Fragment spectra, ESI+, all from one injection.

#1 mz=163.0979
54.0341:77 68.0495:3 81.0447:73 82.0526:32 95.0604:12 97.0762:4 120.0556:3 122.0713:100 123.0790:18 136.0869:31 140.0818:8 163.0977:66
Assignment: Fragments: 122.0713 C6H8N3+, 54.0341 C3H4N+. The ion is C8H11N4+. Retention 599 s.

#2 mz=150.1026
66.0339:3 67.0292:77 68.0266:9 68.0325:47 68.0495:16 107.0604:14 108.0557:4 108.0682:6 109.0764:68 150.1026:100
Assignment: Fragment formulas: 109.0764 C6H9N2+, 68.0495 C4H6N+, 67.0292 C3H3N2+. The ion is C8H12N3+. Retention 600 s.

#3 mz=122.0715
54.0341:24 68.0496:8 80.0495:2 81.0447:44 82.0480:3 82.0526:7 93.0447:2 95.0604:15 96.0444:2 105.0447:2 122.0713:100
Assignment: Fragments: 95.0604 C5H7N2+, 81.0447 C4H5N2+, 54.0341 C3H4N+. The ion is C6H8N3+. Retention 599 s.

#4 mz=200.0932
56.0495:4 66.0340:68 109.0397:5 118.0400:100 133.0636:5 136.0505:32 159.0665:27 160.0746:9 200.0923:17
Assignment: Assigned ions: 159.0665 C8H7N4+, 118.0400 C6H4N3+, 66.0340 C4H4N+. Ion C10H10N5+, likely [M+H]+ of C10H9N5; structure open. Retention 600 s.

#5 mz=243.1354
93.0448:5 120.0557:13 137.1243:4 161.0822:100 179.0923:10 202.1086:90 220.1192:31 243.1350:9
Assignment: The ion is C12H15N6+. Another ion of the same compound would help confirm this. Retention 600 s.

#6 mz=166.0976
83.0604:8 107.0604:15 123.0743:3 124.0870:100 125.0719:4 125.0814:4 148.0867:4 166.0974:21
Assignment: Assigned ions: 148.0867 C8H10N3+, 124.0870 C6H10N3+, 107.0604 C6H7N2+, 83.0604 C4H7N2+. Ion C8H12N3O+, likely [M+H]+ of C8H11N3O; structure open. Retention 599 s.

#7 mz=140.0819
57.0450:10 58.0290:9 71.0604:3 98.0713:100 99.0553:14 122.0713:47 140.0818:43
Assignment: Ion C6H10N3O+, likely [M+H]+ of C6H9N3O; structure open. Likely class: Organonitrogen compounds. Retention 599 s.
Candidates for C6H9N3O [M+H]+, with the chance of each: N-(1-methylpyrazol-4-yl)acetamide, CC(=O)Nc1cnn(C)c1 0.07 | N-(2-methyl-1H-imidazol-5-yl)acetamide, CC(=O)Nc1cnc(C)[nH]1 0.06 | none of these 0.87

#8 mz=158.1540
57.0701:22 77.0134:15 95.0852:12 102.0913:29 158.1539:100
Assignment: Main product ions: 102.0913 C5H12NO+, 95.0852 C7H11+, 57.0701 C4H9+. Ion C9H20NO+, likely [M+H]+ of C9H19NO; structure open. Retention 601 s.
Candidates for C9H19NO [M+H]+, with the chance of each: N,N-dibutylformamide, CCCCN(C=O)CCCC 0.42 | N-tert-butyl-2,2-dimethylpropanamide, CC(C)(C)NC(=O)C(C)(C)C 0.06 | none of these 0.52

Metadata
Instrument: Q Exactive
Sample metadata: run type: blank
Title: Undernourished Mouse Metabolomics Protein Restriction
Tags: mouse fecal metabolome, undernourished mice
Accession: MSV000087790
